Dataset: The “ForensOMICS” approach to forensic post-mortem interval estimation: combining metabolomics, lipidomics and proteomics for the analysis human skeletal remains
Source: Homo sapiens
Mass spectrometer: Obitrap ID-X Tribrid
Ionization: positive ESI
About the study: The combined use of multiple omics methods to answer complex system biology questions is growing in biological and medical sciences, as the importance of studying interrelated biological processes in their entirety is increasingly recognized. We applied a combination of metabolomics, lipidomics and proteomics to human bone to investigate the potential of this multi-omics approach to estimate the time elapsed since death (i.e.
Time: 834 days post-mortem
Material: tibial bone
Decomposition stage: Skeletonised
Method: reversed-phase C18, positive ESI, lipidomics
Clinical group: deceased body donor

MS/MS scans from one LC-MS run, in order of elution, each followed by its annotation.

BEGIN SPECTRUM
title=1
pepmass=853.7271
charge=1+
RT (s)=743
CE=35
mz=853.7247 int=999 <C53H98NaO6+ precursor>
mz=571.4693 int=28
mz=549.4875 int=24 <C35H65O4+>
mz=597.4852 int=20 <C37H66NaO4+>
mz=94.8606 int=18
mz=575.5027 int=15 <C37H67O4+>
mz=599.5010 int=13
mz=577.5178 int=13
mz=94.8567 int=11
mz=95.0853 int=8 <C7H11+>
mz=265.2526 int=7 <C18H33O+>
mz=109.1010 int=6 <C8H13+>
mz=135.1167 int=6 <C10H15+>
mz=625.5163 int=5 <C39H70NaO4+>
END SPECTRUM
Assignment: Likely formula C53H98O6 ([M+Na]+, ion C53H98NaO6+). Class: Glycerolipids.

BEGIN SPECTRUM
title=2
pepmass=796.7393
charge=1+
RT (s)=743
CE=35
mz=524.4755 int=999
mz=523.4722 int=499 <C33H63O4+>
mz=552.5068 int=487
mz=551.5036 int=160 <C35H67O4+>
mz=538.4913 int=115
mz=95.0853 int=80 <C7H11+>
mz=537.4872 int=57 <C34H65O4+>
mz=109.1009 int=51 <C8H13+>
mz=496.4438 int=31
END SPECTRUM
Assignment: [M+NH4]+ of TG 46:0, C49H94O6 (rule-based lipid annotation). Sum composition; the individual chains are not resolved.

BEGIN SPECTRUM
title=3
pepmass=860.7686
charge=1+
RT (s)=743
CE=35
mz=564.5068 int=999
mz=563.5026 int=990 <C36H67O4+>
mz=826.5093 int=799
mz=577.5156 int=771
mz=649.0311 int=758
mz=95.0854 int=749 <C7H11+>
mz=807.8262 int=696
mz=575.5037 int=682 <C37H67O4+>
mz=770.4686 int=674
mz=242.8345 int=609
mz=841.8245 int=600
mz=150.0107 int=563
mz=197.8762 int=549
mz=144.9272 int=532
mz=198.9463 int=521
mz=191.2007 int=506
mz=144.8894 int=497
mz=133.0855 int=457
mz=126.8494 int=427
mz=115.9026 int=371
mz=113.8400 int=361
mz=96.0716 int=319
END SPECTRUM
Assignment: triacylglycerol; TG 51:3; C54H98O6; [M+NH4]+.

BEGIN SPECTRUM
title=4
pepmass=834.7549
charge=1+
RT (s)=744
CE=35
mz=537.4875 int=999 <C34H65O4+>
mz=133.0858 int=975
mz=563.5030 int=935 <C36H67O4+>
mz=561.4872 int=881 <C36H65O4+>
mz=89.0595 int=819
mz=577.5187 int=808 <C37H69O4+>
mz=549.4872 int=697 <C35H65O4+>
mz=535.4714 int=673 <C34H63O4+>
mz=177.1120 int=596
mz=575.5026 int=589 <C37H67O4+>
mz=95.0854 int=493 <C7H11+>
mz=816.8167 int=333
mz=313.2740 int=324 <C19H37O3+>
mz=547.4722 int=301 <C35H63O4+>
mz=121.1011 int=280 <C9H13+>
mz=117.0909 int=270 <C6H13O2+>
mz=635.3857 int=262
mz=97.1010 int=249 <C7H13+>
mz=135.1168 int=238 <C10H15+>
mz=441.2655 int=224
mz=107.0853 int=219 <C8H11+>
mz=578.5875 int=201 <C38H76NO2+>
END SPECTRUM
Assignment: Ion formula C52H100NO6+; adduct and structure open. Class: Glycerolipids.

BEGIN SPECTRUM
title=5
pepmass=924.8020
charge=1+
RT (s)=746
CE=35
mz=603.5350 int=999 <C39H71O4+>
mz=577.5186 int=528 <C37H69O4+>
mz=625.5181 int=517 <C41H69O4+>
mz=203.1794 int=257 <C15H23+>
mz=623.5026 int=248 <C41H67O4+>
mz=95.0854 int=197 <C7H11+>
mz=651.5346 int=184 <C43H71O4+>
mz=627.5368 int=168
mz=287.2374 int=151 <C20H31O+>
mz=133.0856 int=135
mz=339.2909 int=132 <C24H37N+•>
mz=341.3058 int=122 <C21H41O3+>
mz=269.2264 int=113 <C20H29+>
mz=612.1910 int=104
mz=605.5510 int=102 <C39H73O4+>
mz=419.0602 int=101
mz=121.1008 int=97 <C9H13+>
mz=187.1480 int=92 <C14H19+>
mz=261.2225 int=90
mz=868.4936 int=89
mz=119.0854 int=88 <C9H11+>
mz=177.1118 int=87
END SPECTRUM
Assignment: Likely formula C59H102O6 ([M+NH4]+, ion C59H106NO6+). Class: Glycerolipids.
